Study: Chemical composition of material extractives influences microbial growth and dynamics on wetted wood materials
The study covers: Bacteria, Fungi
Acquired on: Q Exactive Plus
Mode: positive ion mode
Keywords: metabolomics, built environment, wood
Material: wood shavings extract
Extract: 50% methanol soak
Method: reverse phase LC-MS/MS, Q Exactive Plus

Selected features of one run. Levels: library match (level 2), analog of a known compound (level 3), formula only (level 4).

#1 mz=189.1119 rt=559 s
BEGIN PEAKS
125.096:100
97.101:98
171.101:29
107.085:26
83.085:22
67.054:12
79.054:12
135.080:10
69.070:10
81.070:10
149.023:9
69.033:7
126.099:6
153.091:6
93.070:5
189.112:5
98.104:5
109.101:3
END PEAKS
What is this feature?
C9H16O4, seen as [M+H]+. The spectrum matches Azelaic acid, O=C(O)CCCCCCCC(=O)O (MSI level 2).
Peak assignments: 189.112 C9H17O4+ (precursor); 171.101 C9H15O3+ loss of H2O; 153.091 C9H13O2+ loss of 2 H2O; 135.080 C9H11O+ loss of 3 H2O; 125.096 C8H13O+ loss of CH2O2 + H2O; 107.085 C8H11+ loss of CH6O4; 97.101 C7H13+ loss of C2H4O4; 93.070 C7H9+ loss of C2H8O4; 83.085 C6H11+; 81.070 C6H9+; 79.054 C6H7+; 69.070 C5H9+; 69.033 C4H5O+; 67.054 C5H7+

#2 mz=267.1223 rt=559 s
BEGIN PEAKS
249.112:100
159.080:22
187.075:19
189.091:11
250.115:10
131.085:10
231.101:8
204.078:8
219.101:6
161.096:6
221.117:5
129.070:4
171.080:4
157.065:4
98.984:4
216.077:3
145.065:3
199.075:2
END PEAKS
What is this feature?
Likely formula C14H18O5 ([M+H]+, ion C14H19O5+). Estimated probability 0.94.
Peak assignments: 249.112 C14H17O4+ loss of H2O; 231.101 C14H15O3+ loss of 2 H2O; 221.117 C13H17O3+ loss of CH2O2; 219.101 C13H15O3+ loss of CH4O2; 189.091 C12H13O2+ loss of C2H6O3; 187.075 C12H11O2+ loss of C2H8O3; 161.096 C11H13O+; 159.080 C11H11O+; 131.085 C10H11+; 129.070 C10H9+

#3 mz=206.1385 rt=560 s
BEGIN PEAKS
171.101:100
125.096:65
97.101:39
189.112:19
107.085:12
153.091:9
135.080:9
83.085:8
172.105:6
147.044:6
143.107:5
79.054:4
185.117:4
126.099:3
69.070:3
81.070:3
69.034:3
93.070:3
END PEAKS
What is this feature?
Likely formula C9H16O4 ([M+NH4]+, ion C9H20NO4+). Likely class: Fatty Acyls. Estimated probability 0.99.
Peak assignments: 189.112 C9H17O4+ loss of NH3; 171.101 C9H15O3+ loss of H2O + NH3; 153.091 C9H13O2+ loss of 2 H2O + NH3; 143.107 C8H15O2+ loss of CH5NO2; 135.080 C9H11O+ loss of H9NO3; 125.096 C8H13O+ loss of CH7NO3; 107.085 C8H11+ loss of CH9NO4; 97.101 C7H13+; 83.085 C6H11+; 79.054 C6H7+
Possible structures for C9H16O4 [M+NH4]+ (probability): Azelaic acid, O=C(O)CCCCCCCC(=O)O, p=0.36; something else, p=0.64

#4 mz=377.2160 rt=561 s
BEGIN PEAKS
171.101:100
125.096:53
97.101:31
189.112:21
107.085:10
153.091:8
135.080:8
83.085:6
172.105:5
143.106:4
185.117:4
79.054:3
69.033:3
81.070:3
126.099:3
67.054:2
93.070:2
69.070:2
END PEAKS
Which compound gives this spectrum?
The ion is C18H33O8+. Estimated probability 1.00.
Peak assignments: 189.112 C9H17O4+; 185.117 C10H17O3+; 171.101 C9H15O3+; 153.091 C9H13O2+; 143.106 C8H15O2+; 135.080 C9H11O+; 125.096 C8H13O+; 107.085 C8H11+; 97.101 C7H13+; 83.085 C6H11+

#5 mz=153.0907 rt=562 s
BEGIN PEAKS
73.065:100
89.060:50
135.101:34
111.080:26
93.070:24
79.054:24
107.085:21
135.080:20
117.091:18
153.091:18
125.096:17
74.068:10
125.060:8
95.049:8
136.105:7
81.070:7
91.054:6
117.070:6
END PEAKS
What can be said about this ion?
The ion is C9H13O2+. Estimated probability 1.00.
Peak assignments: 153.091 C9H13O2+ (precursor); 135.080 C9H11O+ loss of H2O; 125.096 C8H13O+ loss of CO; 125.060 C7H9O2+ loss of C2H4; 117.070 C9H9+ loss of 2 H2O; 111.080 C7H11O+ loss of C2H2O; 107.085 C8H11+ loss of CH2O2; 95.049 C6H7O+ loss of C3H6O; 93.070 C7H9+ loss of C2H4O2; 91.054 C7H7+ loss of C2H6O2; 81.070 C6H9+ loss of C3H4O2; 79.054 C6H7+ loss of C3H6O2; 73.065 C4H9O+ loss of C5H4O

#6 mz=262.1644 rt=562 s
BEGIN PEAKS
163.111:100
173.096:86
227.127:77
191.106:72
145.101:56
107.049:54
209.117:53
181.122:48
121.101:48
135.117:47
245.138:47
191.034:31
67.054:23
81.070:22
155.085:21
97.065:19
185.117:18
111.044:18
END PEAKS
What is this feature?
Likely formula C12H20O5 ([M+NH4]+, ion C12H24NO5+). Estimated probability 0.96.
Peak assignments: 245.138 C12H21O5+ loss of NH3; 227.127 C12H19O4+ loss of H2O + NH3; 209.117 C12H17O3+ loss of 2 H2O + NH3; 191.106 C12H15O2+ loss of H9NO3; 185.117 C10H17O3+ loss of C2H7NO2; 181.122 C11H17O2+ loss of CH7NO3; 173.096 C12H13O+ loss of H11NO4; 163.111 C11H15O+ loss of CH9NO4; 145.101 C11H13+; 135.117 C10H15+; 121.101 C9H13+; 111.044 C6H7O2+; 107.049 C7H7O+; 97.065 C6H9O+; 81.070 C6H9+; 67.054 C5H7+

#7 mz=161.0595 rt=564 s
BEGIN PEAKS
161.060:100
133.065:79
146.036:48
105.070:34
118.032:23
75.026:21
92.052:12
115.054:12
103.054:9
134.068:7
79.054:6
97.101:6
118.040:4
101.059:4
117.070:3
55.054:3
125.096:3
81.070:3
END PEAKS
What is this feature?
The ion is C10H9O2+. Estimated probability 1.00.
Peak assignments: 161.060 C10H9O2+ (precursor); 146.036 C9H6O2+•; 133.065 C9H9O+ loss of CO; 117.070 C9H9+ loss of CO2; 115.054 C9H7+ loss of CH2O2; 105.070 C8H9+ loss of C2O2; 103.054 C8H7+ loss of C2H2O2; 79.054 C6H7+ loss of C4H2O2

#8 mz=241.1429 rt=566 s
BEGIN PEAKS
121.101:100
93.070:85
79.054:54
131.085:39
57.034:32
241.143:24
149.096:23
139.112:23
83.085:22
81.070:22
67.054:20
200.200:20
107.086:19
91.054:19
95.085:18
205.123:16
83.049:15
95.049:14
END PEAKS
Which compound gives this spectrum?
The ion is C13H21O4+. Estimated probability 0.99.
Peak assignments: 241.143 C13H21O4+ (precursor); 205.123 C13H17O2+ loss of 2 H2O; 149.096 C10H13O+ loss of C3H8O3; 139.112 C9H15O+; 131.085 C10H11+; 121.101 C9H13+; 107.086 C8H11+; 95.085 C7H11+; 95.049 C6H7O+; 93.070 C7H9+; 91.054 C7H7+; 83.085 C6H11+; 83.049 C5H7O+; 81.070 C6H9+; 79.054 C6H7+; 67.054 C5H7+; 57.034 C3H5O+

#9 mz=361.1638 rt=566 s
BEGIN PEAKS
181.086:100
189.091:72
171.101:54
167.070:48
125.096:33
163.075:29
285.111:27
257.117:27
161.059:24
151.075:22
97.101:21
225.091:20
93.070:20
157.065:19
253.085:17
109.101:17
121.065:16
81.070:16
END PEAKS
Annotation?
The ion is C20H25O6+. Estimated probability 1.00.
Peak assignments: 285.111 C17H17O4+ loss of C3H8O2; 257.117 C16H17O3+; 225.091 C15H13O2+; 189.091 C12H13O2+; 181.086 C10H13O3+; 171.101 C9H15O3+; 167.070 C9H11O3+; 163.075 C10H11O2+; 161.059 C10H9O2+; 157.065 C11H9O+; 151.075 C9H11O2+; 125.096 C8H13O+; 121.065 C8H9O+; 109.101 C8H13+; 97.101 C7H13+; 93.070 C7H9+; 81.070 C6H9+

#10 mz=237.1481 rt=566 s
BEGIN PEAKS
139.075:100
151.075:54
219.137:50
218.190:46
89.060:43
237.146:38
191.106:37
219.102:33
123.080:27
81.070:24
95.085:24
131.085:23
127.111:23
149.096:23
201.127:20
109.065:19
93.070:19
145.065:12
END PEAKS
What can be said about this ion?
The ion is C14H21O3+. Estimated probability 1.00.
Peak assignments: 237.146 C14H21O3+ (precursor); 219.137 C14H19O2+ loss of H2O; 201.127 C14H17O+ loss of 2 H2O; 191.106 C12H15O2+ loss of C2H6O; 151.075 C9H11O2+ loss of C5H10O; 149.096 C10H13O+ loss of C4H8O2; 139.075 C8H11O2+ loss of C6H10O; 131.085 C10H11+; 127.111 C8H15O+; 123.080 C8H11O+; 109.065 C7H9O+; 95.085 C7H11+; 93.070 C7H9+; 81.070 C6H9+

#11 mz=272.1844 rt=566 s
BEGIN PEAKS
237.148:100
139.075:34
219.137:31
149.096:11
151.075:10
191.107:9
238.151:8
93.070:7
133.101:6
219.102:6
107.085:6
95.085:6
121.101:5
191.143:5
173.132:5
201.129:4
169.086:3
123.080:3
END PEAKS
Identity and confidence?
Likely formula C14H22O4 ([M+NH4]+, ion C14H26NO4+). Estimated probability 0.95.
Peak assignments: 237.148 C14H21O3+ loss of H2O + NH3; 219.137 C14H19O2+ loss of 2 H2O + NH3; 191.143 C13H19O+ loss of CH7NO3; 191.107 C12H15O2+ loss of C2H11NO2; 173.132 C13H17+ loss of CH9NO4; 149.096 C10H13O+; 139.075 C8H11O2+; 133.101 C10H13+; 121.101 C9H13+; 107.085 C8H11+; 95.085 C7H11+; 93.070 C7H9+
Possible structures for C14H22O4 [M+NH4]+ (probability): tetradecane-2,5,8,11-tetrone, CCCC(=O)CCC(=O)CCC(=O)CCC(C)=O, p=0.15; something else, p=0.85

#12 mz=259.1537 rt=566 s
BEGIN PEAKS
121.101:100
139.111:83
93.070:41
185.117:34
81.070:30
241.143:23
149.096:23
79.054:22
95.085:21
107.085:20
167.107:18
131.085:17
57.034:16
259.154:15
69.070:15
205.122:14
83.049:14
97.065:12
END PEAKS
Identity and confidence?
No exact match. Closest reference: 10-Methoxy-10-oxodecanoic acid, COC(=O)CCCCCCCCC(=O)O ([M+H]+ 217.1434), shifted by +42.0106 (+C2H2O). (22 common, 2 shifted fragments) That gives C13H22O5 ([M+H]+). The link is tentative.
Peak assignments: 259.154 C13H23O5+ (precursor); 185.117 C10H17O3+ loss of C3H6O2; 167.107 C10H15O2+ loss of C3H8O3; 149.096 C10H13O+; 139.111 C9H15O+; 131.085 C10H11+; 121.101 C9H13+; 107.085 C8H11+; 97.065 C6H9O+; 95.085 C7H11+; 93.070 C7H9+; 83.049 C5H7O+; 81.070 C6H9+; 79.054 C6H7+; 69.070 C5H9+; 57.034 C3H5O+

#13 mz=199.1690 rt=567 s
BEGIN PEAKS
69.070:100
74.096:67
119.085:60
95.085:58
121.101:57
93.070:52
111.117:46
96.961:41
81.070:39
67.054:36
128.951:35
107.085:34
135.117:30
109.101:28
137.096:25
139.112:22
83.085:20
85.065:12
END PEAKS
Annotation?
Likely formula C12H22O2 ([M+H]+, ion C12H23O2+). Estimated probability 1.00.
Peak assignments: 139.112 C9H15O+ loss of C3H8O; 137.096 C9H13O+ loss of C3H10O; 135.117 C10H15+ loss of C2H8O2; 121.101 C9H13+ loss of C3H10O2; 119.085 C9H11+ loss of C3H12O2; 111.117 C8H15+ loss of C4H8O2; 109.101 C8H13+ loss of C4H10O2; 107.085 C8H11+ loss of C4H12O2; 95.085 C7H11+; 93.070 C7H9+; 85.065 C5H9O+; 83.085 C6H11+; 81.070 C6H9+; 69.070 C5H9+; 67.054 C5H7+
Possible structures for C12H22O2 [M+H]+ (probability): Allyl nonanoate, C=CCOC(=O)CCCCCCCC, p=0.15; oct-7-enyl butanoate, C=CCCCCCCOC(=O)CCC, p=0.07; something else, p=0.78

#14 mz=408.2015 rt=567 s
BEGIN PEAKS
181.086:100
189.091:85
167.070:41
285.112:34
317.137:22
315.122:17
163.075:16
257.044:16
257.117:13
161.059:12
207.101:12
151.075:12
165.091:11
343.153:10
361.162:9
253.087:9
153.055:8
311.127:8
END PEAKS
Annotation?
Likely formula C21H26O7 ([M+NH4]+, ion C21H30NO7+). Estimated probability 0.97.
Peak assignments: 361.162 C20H25O6+ loss of CH5NO; 343.153 C20H23O5+ loss of CH7NO2; 317.137 C18H21O5+ loss of C3H9NO2; 315.122 C18H19O5+ loss of C3H11NO2; 311.127 C19H19O4+ loss of C2H11NO3; 257.117 C16H17O3+; 207.101 C12H15O3+; 189.091 C12H13O2+; 181.086 C10H13O3+; 167.070 C9H11O3+; 165.091 C10H13O2+; 163.075 C10H11O2+; 161.059 C10H9O2+; 153.055 C8H9O3+; 151.075 C9H11O2+

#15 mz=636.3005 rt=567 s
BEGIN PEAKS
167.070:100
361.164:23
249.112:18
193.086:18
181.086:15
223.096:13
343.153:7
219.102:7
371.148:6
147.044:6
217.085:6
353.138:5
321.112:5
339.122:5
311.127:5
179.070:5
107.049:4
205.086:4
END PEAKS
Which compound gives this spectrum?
Likely formula C32H42O12 ([M+NH4]+, ion C32H46NO12+). Estimated probability 0.95.
Peak assignments: 371.148 C21H23O6+; 361.164 C20H25O6+; 353.138 C21H21O5+; 343.153 C20H23O5+; 339.122 C20H19O5+; 321.112 C20H17O4+; 311.127 C19H19O4+; 249.112 C14H17O4+; 223.096 C12H15O4+; 219.102 C13H15O3+; 217.085 C13H13O3+; 193.086 C11H13O3+; 181.086 C10H13O3+; 179.070 C10H11O3+; 167.070 C9H11O3+; 147.044 C9H7O2+; 107.049 C7H7O+
Possible structures for C32H42O12 [M+NH4]+ (probability): COc1cc(C(O)C(CO)Oc2c(OC)cc(CC(CO)C(CO)Cc3cc(OC)c(O)c(OC)c3)cc2OC)ccc1O (in silico), p=0.10; something else, p=0.90

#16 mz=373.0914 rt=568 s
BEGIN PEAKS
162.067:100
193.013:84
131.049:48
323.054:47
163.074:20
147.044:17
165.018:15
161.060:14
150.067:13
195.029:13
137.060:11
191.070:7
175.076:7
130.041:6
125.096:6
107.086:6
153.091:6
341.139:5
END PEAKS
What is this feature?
Likely formula C19H16O8 ([M+H]+, ion C19H17O8+). Likely class: Coumarinolignans. Estimated probability 0.96.
Peak assignments: 323.054 C18H11O6+ loss of CH6O2; 195.029 C9H7O5+; 193.013 C9H5O5+; 191.070 C11H11O3+; 175.076 C11H11O2+; 165.018 C8H5O4+; 163.074 C10H11O2+; 162.067 C10H10O2+•; 161.060 C10H9O2+; 150.067 C9H10O2+•; 147.044 C9H7O2+; 137.060 C8H9O2+; 131.049 C9H7O+; 107.086 C8H11+

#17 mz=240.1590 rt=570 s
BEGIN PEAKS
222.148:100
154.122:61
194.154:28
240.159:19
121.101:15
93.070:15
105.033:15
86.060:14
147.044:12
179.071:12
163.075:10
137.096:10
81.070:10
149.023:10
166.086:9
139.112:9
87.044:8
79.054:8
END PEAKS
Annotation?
The ion is C13H22NO3+. Estimated probability 1.00.
Peak assignments: 240.159 C13H22NO3+ (precursor); 222.148 C13H20NO2+ loss of H2O; 194.154 C12H20NO+ loss of CH2O2; 166.086 C9H12NO2+ loss of C4H10O; 163.075 C10H11O2+ loss of C3H11NO; 154.122 C9H16NO+ loss of C4H6O2; 139.112 C9H15O+; 137.096 C9H13O+; 121.101 C9H13+; 105.033 C7H5O+; 93.070 C7H9+; 87.044 C4H7O2+; 86.060 C4H8NO+; 81.070 C6H9+; 79.054 C6H7+

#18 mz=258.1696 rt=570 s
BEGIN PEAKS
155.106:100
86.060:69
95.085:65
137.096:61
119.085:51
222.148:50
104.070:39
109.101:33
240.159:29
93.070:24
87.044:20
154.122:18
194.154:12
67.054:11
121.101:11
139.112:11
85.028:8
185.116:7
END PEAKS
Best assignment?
Likely formula C13H23NO4 ([M+H]+, ion C13H24NO4+). Estimated probability 0.88.
Peak assignments: 240.159 C13H22NO3+ loss of H2O; 222.148 C13H20NO2+ loss of 2 H2O; 194.154 C12H20NO+ loss of CH2O2 + H2O; 155.106 C9H15O2+; 154.122 C9H16NO+; 139.112 C9H15O+; 137.096 C9H13O+; 121.101 C9H13+; 119.085 C9H11+; 109.101 C8H13+; 104.070 C4H10NO2+; 95.085 C7H11+; 93.070 C7H9+; 87.044 C4H7O2+; 86.060 C4H8NO+; 85.028 C4H5O2+; 67.054 C5H7+

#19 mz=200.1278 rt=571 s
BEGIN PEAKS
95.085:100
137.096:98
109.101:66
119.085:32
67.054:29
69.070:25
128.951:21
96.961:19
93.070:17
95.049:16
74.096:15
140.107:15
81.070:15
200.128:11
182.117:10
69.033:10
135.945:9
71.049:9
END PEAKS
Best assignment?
The ion is C10H18NO3+. Estimated probability 1.00.
Peak assignments: 200.128 C10H18NO3+ (precursor); 182.117 C10H16NO2+ loss of H2O; 140.107 C8H14NO+ loss of C2H4O2; 137.096 C9H13O+ loss of CH5NO2; 119.085 C9H11+ loss of CH7NO3; 109.101 C8H13+ loss of C2H5NO3; 95.085 C7H11+; 95.049 C6H7O+; 93.070 C7H9+; 81.070 C6H9+; 74.096 C4H12N+; 71.049 C4H7O+; 69.070 C5H9+; 69.033 C4H5O+; 67.054 C5H7+

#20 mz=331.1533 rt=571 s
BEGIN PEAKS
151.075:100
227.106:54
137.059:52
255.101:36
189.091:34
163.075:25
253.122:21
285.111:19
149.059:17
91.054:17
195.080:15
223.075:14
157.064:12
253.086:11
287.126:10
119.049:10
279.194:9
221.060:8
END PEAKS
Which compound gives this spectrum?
Likely formula C19H22O5 ([M+H]+, ion C19H23O5+). Estimated probability 0.94.
Peak assignments: 287.126 C17H19O4+ loss of C2H4O; 285.111 C17H17O4+ loss of C2H6O; 255.101 C16H15O3+ loss of C3H8O2; 253.122 C17H17O2+ loss of C2H6O3; 253.086 C16H13O3+ loss of C3H10O2; 227.106 C15H15O2+; 195.080 C14H11O+; 189.091 C12H13O2+; 163.075 C10H11O2+; 157.064 C11H9O+; 151.075 C9H11O2+; 149.059 C9H9O2+; 137.059 C8H9O2+; 119.049 C8H7O+; 91.054 C7H7+

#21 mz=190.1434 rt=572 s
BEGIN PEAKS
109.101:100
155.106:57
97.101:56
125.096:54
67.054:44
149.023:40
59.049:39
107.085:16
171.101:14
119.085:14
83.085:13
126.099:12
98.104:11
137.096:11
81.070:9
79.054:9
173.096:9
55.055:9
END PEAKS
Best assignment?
Likely formula C9H16O3 ([M+NH4]+, ion C9H20NO3+). Estimated probability 0.98.
Peak assignments: 155.106 C9H15O2+ loss of H2O + NH3; 137.096 C9H13O+ loss of 2 H2O + NH3; 125.096 C8H13O+ loss of CH7NO2; 119.085 C9H11+ loss of H9NO3; 109.101 C8H13+ loss of CH7NO3; 107.085 C8H11+ loss of CH9NO3; 97.101 C7H13+ loss of C2H7NO3; 83.085 C6H11+; 81.070 C6H9+; 79.054 C6H7+; 67.054 C5H7+; 59.049 C3H7O+; 55.055 C4H7+

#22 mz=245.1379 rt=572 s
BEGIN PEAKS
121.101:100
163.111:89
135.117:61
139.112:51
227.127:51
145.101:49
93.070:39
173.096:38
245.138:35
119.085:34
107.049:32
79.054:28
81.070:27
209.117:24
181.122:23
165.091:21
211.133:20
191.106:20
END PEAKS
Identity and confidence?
Likely formula C12H20O5 ([M+H]+, ion C12H21O5+). Estimated probability 0.92.
Peak assignments: 245.138 C12H21O5+ (precursor); 227.127 C12H19O4+ loss of H2O; 209.117 C12H17O3+ loss of 2 H2O; 191.106 C12H15O2+ loss of 3 H2O; 181.122 C11H17O2+ loss of CH2O2 + H2O; 173.096 C12H13O+ loss of H8O4; 165.091 C10H13O2+ loss of C2H8O3; 163.111 C11H15O+ loss of CH6O4; 145.101 C11H13+; 139.112 C9H15O+; 135.117 C10H15+; 121.101 C9H13+; 119.085 C9H11+; 107.049 C7H7O+; 93.070 C7H9+; 81.070 C6H9+; 79.054 C6H7+
Possible structures for C12H20O5 [M+H]+ (probability): Pandangolide 1a, CC1CCCCCC(O)C(=O)C(O)CC(=O)O1, p=0.06; 6-[5-(carboxymethyl)oxolan-2-yl]hexanoic acid, O=C(O)CCCCCC1CCC(CC(=O)O)O1, p=0.05; O=C(O)CCCCCCCC1OC(=O)CC1O, p=0.03; something else, p=0.86

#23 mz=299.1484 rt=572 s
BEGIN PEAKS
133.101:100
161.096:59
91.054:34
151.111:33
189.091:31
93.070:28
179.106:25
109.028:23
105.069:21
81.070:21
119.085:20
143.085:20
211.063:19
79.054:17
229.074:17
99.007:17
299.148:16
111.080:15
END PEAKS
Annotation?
The ion is C15H23O6+. Another ion of the same compound would help confirm this. Estimated probability 0.97.
Peak assignments: 299.148 C15H23O6+ (precursor); 189.091 C12H13O2+; 179.106 C11H15O2+; 161.096 C11H13O+; 151.111 C10H15O+; 143.085 C11H11+; 133.101 C10H13+; 119.085 C9H11+; 111.080 C7H11O+; 109.028 C6H5O2+; 105.069 C8H9+; 99.007 C4H3O3+; 93.070 C7H9+; 91.054 C7H7+; 81.070 C6H9+; 79.054 C6H7+

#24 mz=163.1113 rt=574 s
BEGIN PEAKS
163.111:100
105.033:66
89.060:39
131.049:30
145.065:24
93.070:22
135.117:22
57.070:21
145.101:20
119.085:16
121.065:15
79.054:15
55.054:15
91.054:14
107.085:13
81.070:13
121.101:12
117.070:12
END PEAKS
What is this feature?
The ion is C11H15O+. Estimated probability 1.00.
Peak assignments: 163.111 C11H15O+ (precursor); 145.101 C11H13+ loss of H2O; 135.117 C10H15+ loss of CO; 121.101 C9H13+ loss of C2H2O; 121.065 C8H9O+ loss of C3H6; 119.085 C9H11+ loss of C2H4O; 117.070 C9H9+ loss of C2H6O; 107.085 C8H11+ loss of C3H4O; 105.033 C7H5O+ loss of C4H10; 93.070 C7H9+ loss of C4H6O; 91.054 C7H7+ loss of C4H8O; 81.070 C6H9+ loss of C5H6O; 79.054 C6H7+ loss of C5H8O; 57.070 C4H9+; 55.054 C4H7+

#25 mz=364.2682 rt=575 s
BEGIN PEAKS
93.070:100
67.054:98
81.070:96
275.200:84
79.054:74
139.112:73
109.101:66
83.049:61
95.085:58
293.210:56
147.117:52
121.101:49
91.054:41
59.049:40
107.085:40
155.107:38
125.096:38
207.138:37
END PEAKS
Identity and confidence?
Likely formula C18H34O6 ([M+NH4]+, ion C18H38NO6+). Estimated probability 0.95.
Peak assignments: 293.210 C18H29O3+ loss of H9NO3; 275.200 C18H27O2+ loss of H11NO4; 155.107 C9H15O2+; 147.117 C11H15+; 139.112 C9H15O+; 125.096 C8H13O+; 121.101 C9H13+; 109.101 C8H13+; 107.085 C8H11+; 95.085 C7H11+; 93.070 C7H9+; 91.054 C7H7+; 83.049 C5H7O+; 81.070 C6H9+; 79.054 C6H7+; 67.054 C5H7+; 59.049 C3H7O+

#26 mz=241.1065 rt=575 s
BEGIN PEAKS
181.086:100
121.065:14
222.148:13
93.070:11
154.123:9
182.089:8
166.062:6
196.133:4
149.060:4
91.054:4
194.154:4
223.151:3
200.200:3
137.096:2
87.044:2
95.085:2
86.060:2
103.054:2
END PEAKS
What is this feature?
Likely formula C12H16O5 ([M+H]+, ion C12H17O5+). Estimated probability 0.95.
Peak assignments: 181.086 C10H13O3+ loss of C2H4O2; 149.060 C9H9O2+ loss of C3H8O3; 121.065 C8H9O+; 93.070 C7H9+

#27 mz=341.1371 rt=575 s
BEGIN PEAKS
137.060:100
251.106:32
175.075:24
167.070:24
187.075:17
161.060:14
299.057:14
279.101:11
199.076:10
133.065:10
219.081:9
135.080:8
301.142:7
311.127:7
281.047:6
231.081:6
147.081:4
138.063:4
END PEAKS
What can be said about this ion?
The ion is C20H21O5+. Estimated probability 1.00.
Peak assignments: 311.127 C19H19O4+ loss of CH2O; 279.101 C18H15O3+ loss of C2H6O2; 251.106 C17H15O2+ loss of C3H6O3; 231.081 C17H11O+; 219.081 C16H11O+; 199.076 C13H11O2+; 187.075 C12H11O2+; 175.075 C11H11O2+; 167.070 C9H11O3+; 161.060 C10H9O2+; 137.060 C8H9O2+; 135.080 C9H11O+; 133.065 C9H9O+

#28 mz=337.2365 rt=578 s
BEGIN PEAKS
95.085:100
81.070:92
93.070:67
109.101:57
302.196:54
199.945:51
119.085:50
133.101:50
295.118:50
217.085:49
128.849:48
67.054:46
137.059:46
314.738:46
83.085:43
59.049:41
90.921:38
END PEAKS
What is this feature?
The ion is C20H33O4+. Estimated probability 0.98.
Peak assignments: 137.059 C8H9O2+; 133.101 C10H13+; 119.085 C9H11+; 109.101 C8H13+; 95.085 C7H11+; 93.070 C7H9+; 83.085 C6H11+; 81.070 C6H9+; 67.054 C5H7+; 59.049 C3H7O+

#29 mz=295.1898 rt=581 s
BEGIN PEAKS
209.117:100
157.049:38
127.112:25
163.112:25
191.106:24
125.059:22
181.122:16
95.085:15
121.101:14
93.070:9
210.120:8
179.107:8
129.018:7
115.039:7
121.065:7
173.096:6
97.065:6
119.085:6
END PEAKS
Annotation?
Likely formula C17H26O4 ([M+H]+, ion C17H27O4+). Estimated probability 0.86.
Peak assignments: 209.117 C12H17O3+ loss of C5H10O; 191.106 C12H15O2+; 181.122 C11H17O2+; 179.107 C11H15O2+; 163.112 C11H15O+; 157.049 C7H9O4+; 129.018 C5H5O4+; 127.112 C8H15O+; 125.059 C7H9O2+; 121.101 C9H13+; 121.065 C8H9O+; 119.085 C9H11+; 115.039 C5H7O3+; 97.065 C6H9O+; 95.085 C7H11+; 93.070 C7H9+
